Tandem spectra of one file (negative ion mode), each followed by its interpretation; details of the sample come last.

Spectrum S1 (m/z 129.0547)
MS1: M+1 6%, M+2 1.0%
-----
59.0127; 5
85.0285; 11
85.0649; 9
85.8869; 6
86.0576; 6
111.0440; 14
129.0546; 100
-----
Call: Composition C6H9O3-; not identified further. Observed at 1.1 min. Energy setting: 30.
Peak assignments: 129.0546 C6H9O3- precursor; 111.0440 C6H7O2- (H2O lost); 85.0649 C5H9O- (CO2 lost); 85.0285 C4H5O2- (C2H4O lost); 59.0127 C2H3O2- (C4H6O lost)

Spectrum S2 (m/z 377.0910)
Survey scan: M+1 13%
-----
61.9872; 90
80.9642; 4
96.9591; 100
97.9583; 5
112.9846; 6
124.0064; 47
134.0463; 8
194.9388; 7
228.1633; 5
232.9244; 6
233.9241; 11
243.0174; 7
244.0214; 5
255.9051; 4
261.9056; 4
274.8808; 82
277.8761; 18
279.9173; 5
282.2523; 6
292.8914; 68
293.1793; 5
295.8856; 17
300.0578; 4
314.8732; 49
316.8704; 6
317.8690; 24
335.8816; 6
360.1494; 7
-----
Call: Unknown. Observed at 1.1 min. Energy setting: 30.

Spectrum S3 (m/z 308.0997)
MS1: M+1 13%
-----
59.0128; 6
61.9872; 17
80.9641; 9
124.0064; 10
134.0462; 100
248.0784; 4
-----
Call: Composition C12H14N5O5-; not identified further. Observed at 1.1 min. Energy setting: 30.
Peak assignments: 134.0462 C5H4N5-; 59.0128 C2H3O2-

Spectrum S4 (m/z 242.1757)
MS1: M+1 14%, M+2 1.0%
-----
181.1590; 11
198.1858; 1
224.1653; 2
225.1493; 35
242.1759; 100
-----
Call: Likely formula C13H25NO3 ([M-H]-, ion C13H24NO3-). Observed at 1.1 min. Energy setting: 30.
Possible structures for C13H25NO3 [M-H]- (probability): 0.17 13-amino-13-oxotridecanoic acid, NC(=O)CCCCCCCCCCCC(=O)O (in silico); 0.83 none of these
Peak assignments: 242.1759 C13H24NO3- precursor; 225.1493 C13H21O3- (NH3 lost); 224.1653 C13H22NO2- (H2O lost); 181.1590 C12H21O- (CH3NO2 lost)

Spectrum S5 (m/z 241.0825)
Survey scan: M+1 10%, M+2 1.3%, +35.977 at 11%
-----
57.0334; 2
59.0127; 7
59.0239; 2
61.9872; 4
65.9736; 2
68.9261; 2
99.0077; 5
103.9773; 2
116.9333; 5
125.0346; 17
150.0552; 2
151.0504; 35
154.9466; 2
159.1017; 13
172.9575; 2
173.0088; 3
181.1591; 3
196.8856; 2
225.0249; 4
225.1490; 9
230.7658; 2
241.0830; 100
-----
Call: Composition C10H13N2O5-; not identified further. Likely class: Pyrimidine nucleosides. Observed at 1.1 min. Energy setting: 30.
Peak assignments: 241.0830 C10H13N2O5- precursor; 151.0504 C7H7N2O2- (C3H6O3 lost); 150.0552 C8H8NO2- (C2H5NO3 lost); 125.0346 C5H5N2O2-; 99.0077 C4H3O3-; 59.0127 C2H3O2-; 57.0334 C3H5O-

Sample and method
Sample origin: Mus musculus
Instrument: Thermo Q Exactive HF-X Orbitrap
Method: HILIC negative mode
Genotype: hepatic Pptc7 knockout
Treatment: fasting 18 h
Material: Liver
Extract: acetonitrile/methanol/water 4/4/2
Project: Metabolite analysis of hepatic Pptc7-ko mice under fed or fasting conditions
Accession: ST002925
